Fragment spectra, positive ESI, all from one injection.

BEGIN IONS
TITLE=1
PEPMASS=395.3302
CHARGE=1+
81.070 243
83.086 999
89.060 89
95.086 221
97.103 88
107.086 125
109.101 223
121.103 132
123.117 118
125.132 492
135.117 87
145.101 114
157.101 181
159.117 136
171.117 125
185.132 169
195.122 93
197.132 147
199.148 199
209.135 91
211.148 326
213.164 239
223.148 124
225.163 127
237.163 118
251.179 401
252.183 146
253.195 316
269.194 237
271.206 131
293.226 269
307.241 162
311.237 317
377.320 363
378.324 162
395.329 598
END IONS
Ion formula C28H43O+; adduct and structure open. Likely class: Steroids and steroid derivatives. Retention 6.0 min.
Fragment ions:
- 81.070 C6H9+
- 83.086 C6H11+
- 95.086 C7H11+
- 107.086 C8H11+
- 109.101 C8H13+
- 123.117 C9H15+
- 125.132 C9H17+
- 135.117 C10H15+
- 145.101 C11H13+
- 157.101 C12H13+
- 159.117 C12H15+
- 171.117 C13H15+
- 185.132 C14H17+
- 197.132 C15H17+
- 199.148 C15H19+
- 211.148 C16H19+
- 213.164 C16H21+
- 223.148 C17H19+
- 225.163 C17H21+
- 237.163 C18H21+
- 251.179 C19H23+
- 253.195 C19H25+
- 271.206 C19H27O+
- 293.226 C22H29+
- 307.241 C23H31+ loss of C5H12O
- 311.237 C22H31O+ loss of C6H12
- 377.320 C28H41+ loss of H2O
- 395.329 C28H43O+ (precursor)
Structure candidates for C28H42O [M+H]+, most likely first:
- CC(C)C(C)C=CC(C)C1CC=C2C3=C(CCC21C)C1(C)CCC(O)CC1=CC3: 20%
- none of these: 80%

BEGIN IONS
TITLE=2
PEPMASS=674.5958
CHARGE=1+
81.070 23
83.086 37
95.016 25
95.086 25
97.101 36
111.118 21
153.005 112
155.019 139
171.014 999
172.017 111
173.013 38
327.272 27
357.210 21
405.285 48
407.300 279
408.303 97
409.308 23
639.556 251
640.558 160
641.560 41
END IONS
Not annotated. Retention 6.3 min.

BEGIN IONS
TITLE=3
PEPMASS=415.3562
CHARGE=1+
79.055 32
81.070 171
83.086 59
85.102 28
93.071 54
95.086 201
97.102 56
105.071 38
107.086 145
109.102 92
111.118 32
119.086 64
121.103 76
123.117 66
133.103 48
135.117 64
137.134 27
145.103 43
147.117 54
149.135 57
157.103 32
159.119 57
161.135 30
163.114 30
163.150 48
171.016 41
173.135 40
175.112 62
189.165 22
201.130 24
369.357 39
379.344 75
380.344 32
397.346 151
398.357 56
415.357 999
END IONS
Ion formula C28H47O2+; adduct and structure open. Retention 6.1 min.
Fragment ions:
- 81.070 C6H9+
- 83.086 C6H11+
- 95.086 C7H11+
- 97.102 C7H13+
- 107.086 C8H11+
- 109.102 C8H13+
- 119.086 C9H11+
- 123.117 C9H15+
- 135.117 C10H15+
- 147.117 C11H15+
- 175.112 C12H15O+
- 189.165 C14H21+
- 397.346 C28H45O+ loss of H2O
- 415.357 C28H47O2+ (precursor)

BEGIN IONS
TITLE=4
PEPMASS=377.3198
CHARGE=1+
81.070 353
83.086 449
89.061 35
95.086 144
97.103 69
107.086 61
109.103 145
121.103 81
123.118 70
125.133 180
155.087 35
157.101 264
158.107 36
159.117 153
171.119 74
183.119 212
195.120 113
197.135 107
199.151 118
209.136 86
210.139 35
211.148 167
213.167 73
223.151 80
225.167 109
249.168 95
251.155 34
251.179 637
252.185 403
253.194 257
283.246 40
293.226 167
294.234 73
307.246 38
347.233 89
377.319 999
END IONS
Ion formula C28H41+; adduct and structure open. Retention 6.5 min.
Fragment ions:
- 81.070 C6H9+
- 83.086 C6H11+
- 95.086 C7H11+
- 107.086 C8H11+
- 125.133 C9H17+
- 157.101 C12H13+
- 159.117 C12H15+
- 211.148 C16H19+
- 251.179 C19H23+
- 293.226 C22H29+ loss of C6H12
- 294.234 C22H30+•
- 377.319 C28H41+ (precursor)
Structure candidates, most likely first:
- CC(C)C(C)C=CC(C)C1CCC2C3=CC=C4C=CCCC4(C)C3=CCC21C as [M+H]+: 10%
- 1alpha-hydroxyvitamin D2, C=C1C(=CC=C2CCCC3(C)C2CCC3C(C)C=CC(C)C(C)C)CC(O)CC1O as [M+H-2H2O]+: 3%
- none of these: 87%

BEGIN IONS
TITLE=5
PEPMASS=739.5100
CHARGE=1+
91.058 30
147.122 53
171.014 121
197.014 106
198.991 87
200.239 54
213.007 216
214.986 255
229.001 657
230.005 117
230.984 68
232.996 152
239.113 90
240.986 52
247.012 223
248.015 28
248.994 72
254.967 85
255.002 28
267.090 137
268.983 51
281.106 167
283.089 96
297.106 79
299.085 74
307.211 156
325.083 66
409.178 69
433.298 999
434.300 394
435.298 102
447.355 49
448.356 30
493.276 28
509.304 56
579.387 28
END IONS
Not annotated. Retention 7.2 min.

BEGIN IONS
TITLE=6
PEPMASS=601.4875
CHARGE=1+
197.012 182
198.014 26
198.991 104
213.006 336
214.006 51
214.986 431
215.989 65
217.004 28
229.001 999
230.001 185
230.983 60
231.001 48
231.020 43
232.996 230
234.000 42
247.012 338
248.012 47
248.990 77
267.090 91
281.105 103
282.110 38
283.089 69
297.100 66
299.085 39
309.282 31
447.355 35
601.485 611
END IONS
Unassigned. Retention 7.0 min.

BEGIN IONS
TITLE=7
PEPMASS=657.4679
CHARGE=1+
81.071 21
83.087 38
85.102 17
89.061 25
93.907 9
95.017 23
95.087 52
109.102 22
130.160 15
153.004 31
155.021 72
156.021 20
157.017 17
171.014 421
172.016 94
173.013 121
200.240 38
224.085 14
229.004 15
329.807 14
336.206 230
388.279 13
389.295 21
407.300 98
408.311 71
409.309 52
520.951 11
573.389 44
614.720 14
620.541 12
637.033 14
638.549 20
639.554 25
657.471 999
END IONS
No confident match or formula. Retention 6.7 min.

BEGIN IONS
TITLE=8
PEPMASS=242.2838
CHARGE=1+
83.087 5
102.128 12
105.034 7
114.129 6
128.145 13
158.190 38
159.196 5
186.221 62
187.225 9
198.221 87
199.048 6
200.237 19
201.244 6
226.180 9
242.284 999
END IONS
Ion formula C16H36N+; adduct and structure open. Retention 6.7 min.
Fragment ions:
- 102.128 C6H16N+
- 158.190 C10H24N+ loss of C6H12
- 186.221 C12H28N+ loss of C4H8
- 198.221 C13H28N+ loss of C3H8
- 200.237 C13H30N+ loss of C3H6
- 242.284 C16H36N+ (precursor)

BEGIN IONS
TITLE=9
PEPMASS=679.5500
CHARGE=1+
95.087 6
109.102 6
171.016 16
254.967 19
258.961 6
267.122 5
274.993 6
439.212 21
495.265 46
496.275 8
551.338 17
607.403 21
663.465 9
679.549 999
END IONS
No annotation. Retention 6.5 min.

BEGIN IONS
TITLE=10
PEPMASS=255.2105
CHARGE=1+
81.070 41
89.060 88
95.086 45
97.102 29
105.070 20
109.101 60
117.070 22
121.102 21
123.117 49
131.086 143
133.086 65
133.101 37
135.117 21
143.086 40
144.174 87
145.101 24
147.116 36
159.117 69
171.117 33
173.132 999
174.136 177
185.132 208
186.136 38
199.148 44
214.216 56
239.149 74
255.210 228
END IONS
Ion formula C19H27+; adduct and structure open. Retention 5.9 min.
Fragment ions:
- 81.070 C6H9+
- 95.086 C7H11+
- 109.101 C8H13+
- 123.117 C9H15+
- 131.086 C10H11+
- 159.117 C12H15+ loss of C7H12
- 173.132 C13H17+ loss of C6H10
- 185.132 C14H17+ loss of C5H10
- 199.148 C15H19+ loss of C4H8
- 255.210 C19H27+ (precursor)
Structure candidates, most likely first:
- 18-Norabieta-8,11,13-trien-4-ol, CC(C)c1ccc2c(c1)CCC1C(C)(O)CCCC21C as [M+H-H2O]+: 20%
- C=C1CCCC2(C)c3ccc(C(C)C)cc3CCC12 as [M+H]+: 17%
- CC1=CCC2(C)c3ccc(C(C)C)cc3CCC2C1 as [M+H]+: 4%
- none of these: 59%

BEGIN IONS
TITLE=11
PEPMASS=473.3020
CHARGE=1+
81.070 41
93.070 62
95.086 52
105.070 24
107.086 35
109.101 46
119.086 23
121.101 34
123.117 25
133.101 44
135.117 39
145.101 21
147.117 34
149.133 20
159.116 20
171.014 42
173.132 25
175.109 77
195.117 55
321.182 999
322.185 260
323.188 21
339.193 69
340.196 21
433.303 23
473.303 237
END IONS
Ion formula C30H42NaO3+; adduct and structure open. Another ion of the same compound would help confirm this. Retention 5.8 min.
Fragment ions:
- 81.070 C6H9+
- 93.070 C7H9+
- 95.086 C7H11+
- 109.101 C8H13+
- 175.109 C10H16NaO+
- 195.117 C15H15+
- 321.182 C20H26NaO2+
- 339.193 C20H28NaO3+
- 473.303 C30H42NaO3+ (precursor)

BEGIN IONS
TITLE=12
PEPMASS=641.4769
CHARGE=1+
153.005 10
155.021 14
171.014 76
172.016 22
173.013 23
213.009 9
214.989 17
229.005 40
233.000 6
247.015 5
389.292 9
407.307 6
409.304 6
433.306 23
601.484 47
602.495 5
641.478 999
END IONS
No annotation. Retention 7.0 min.

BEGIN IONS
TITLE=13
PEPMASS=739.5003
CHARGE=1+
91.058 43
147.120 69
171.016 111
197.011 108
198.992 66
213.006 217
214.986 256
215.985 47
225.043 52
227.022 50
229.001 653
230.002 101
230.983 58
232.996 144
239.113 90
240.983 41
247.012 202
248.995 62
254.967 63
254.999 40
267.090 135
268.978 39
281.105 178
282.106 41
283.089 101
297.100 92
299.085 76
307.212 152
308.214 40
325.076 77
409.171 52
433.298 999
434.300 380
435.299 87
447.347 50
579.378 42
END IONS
Unassigned. Retention 6.4 min.

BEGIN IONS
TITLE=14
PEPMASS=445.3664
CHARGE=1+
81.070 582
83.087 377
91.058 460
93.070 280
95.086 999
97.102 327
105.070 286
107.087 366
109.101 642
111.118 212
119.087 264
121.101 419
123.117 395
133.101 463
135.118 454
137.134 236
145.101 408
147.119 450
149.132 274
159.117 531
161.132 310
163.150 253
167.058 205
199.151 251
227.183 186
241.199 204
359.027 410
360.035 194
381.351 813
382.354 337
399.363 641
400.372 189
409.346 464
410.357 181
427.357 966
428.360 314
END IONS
Ion formula C29H49O3+; adduct and structure open. Retention 6.0 min.
Fragment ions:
- 81.070 C6H9+
- 93.070 C7H9+
- 95.086 C7H11+
- 97.102 C7H13+
- 105.070 C8H9+
- 109.101 C8H13+
- 123.117 C9H15+
- 145.101 C11H13+
- 149.132 C11H17+
- 159.117 C12H15+
- 161.132 C12H17+
- 381.351 C28H45+ loss of CH2O2 + H2O
- 399.363 C28H47O+ loss of CH2O2
- 400.372 C28H48O+•
- 409.346 C29H45O+ loss of 2 H2O
- 427.357 C29H47O2+ loss of H2O

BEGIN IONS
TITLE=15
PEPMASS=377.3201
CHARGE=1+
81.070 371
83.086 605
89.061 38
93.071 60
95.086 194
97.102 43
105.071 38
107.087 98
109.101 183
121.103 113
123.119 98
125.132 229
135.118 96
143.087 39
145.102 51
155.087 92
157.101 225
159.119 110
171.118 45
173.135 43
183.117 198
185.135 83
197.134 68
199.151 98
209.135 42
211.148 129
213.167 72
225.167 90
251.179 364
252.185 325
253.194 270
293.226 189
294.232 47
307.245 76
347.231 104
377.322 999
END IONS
Ion formula C28H41+; adduct and structure open. Retention 6.0 min.
Fragment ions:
- 81.070 C6H9+
- 83.086 C6H11+
- 93.071 C7H9+
- 95.086 C7H11+
- 105.071 C8H9+
- 109.101 C8H13+
- 125.132 C9H17+
- 145.102 C11H13+
- 157.101 C12H13+
- 171.118 C13H15+
- 183.117 C14H15+
- 211.148 C16H19+
- 251.179 C19H23+
- 253.194 C19H25+
- 293.226 C22H29+ loss of C6H12
- 377.322 C28H41+ (precursor)
Structure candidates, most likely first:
- CC(C)C(C)C=CC(C)C1CCC2C3=CC=C4C=CCCC4(C)C3=CCC21C as [M+H]+: 10%
- 1alpha-hydroxyvitamin D2, C=C1C(=CC=C2CCCC3(C)C2CCC3C(C)C=CC(C)C(C)C)CC(O)CC1O as [M+H-2H2O]+: 3%
- none of these: 87%

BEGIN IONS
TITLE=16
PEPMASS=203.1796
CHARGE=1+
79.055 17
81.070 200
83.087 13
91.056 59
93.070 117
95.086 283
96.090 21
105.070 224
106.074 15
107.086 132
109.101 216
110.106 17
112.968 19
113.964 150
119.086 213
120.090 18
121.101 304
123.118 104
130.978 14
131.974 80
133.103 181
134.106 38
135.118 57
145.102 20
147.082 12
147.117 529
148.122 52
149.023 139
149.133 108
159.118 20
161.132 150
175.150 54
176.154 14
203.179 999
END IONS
Ion formula C15H23+; adduct and structure open. Retention 5.9 min.
Fragment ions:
- 81.070 C6H9+
- 93.070 C7H9+
- 95.086 C7H11+
- 105.070 C8H9+ loss of C7H14
- 107.086 C8H11+ loss of C7H12
- 109.101 C8H13+ loss of C7H10
- 119.086 C9H11+ loss of C6H12
- 147.117 C11H15+ loss of C4H8
- 149.133 C11H17+ loss of C4H6
- 161.132 C12H17+ loss of C3H6
- 203.179 C15H23+ (precursor)

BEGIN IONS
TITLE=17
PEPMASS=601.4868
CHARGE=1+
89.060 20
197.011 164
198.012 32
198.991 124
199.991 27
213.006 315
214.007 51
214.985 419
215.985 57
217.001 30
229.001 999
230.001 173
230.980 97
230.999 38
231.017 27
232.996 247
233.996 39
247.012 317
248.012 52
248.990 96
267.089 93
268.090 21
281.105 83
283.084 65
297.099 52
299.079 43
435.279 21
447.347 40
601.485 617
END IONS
Unknown. Retention 6.9 min.

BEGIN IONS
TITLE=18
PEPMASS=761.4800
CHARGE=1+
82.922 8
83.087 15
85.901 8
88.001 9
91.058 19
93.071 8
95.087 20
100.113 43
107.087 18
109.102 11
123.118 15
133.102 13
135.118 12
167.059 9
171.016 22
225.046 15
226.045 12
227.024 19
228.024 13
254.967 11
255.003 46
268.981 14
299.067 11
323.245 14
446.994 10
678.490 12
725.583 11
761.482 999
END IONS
No annotation. Retention 6.4 min.

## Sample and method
Source given for the study: Homo sapiens
Mass spectrometer: Q Exactive
Preparation in this study: Soil swab extracts analysed by LC-MS/MS on a Q Exactive; injection blanks and an extraction blank included.
Study design: Soil collected beneath the left hip of two human corpses in a forensic decomposition study was sampled at multiple time points after placement. The design follows soil metabolite changes over days of decomposition, including before and after rupture.
Run details: setting: pine forest; treatment: corpse decomposition; time: 0 days since placement; health: pre rupture; material: soil beneath corpse left hip
Study: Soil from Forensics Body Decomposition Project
Tags: Corpse, Swab, Decomposition
Accession: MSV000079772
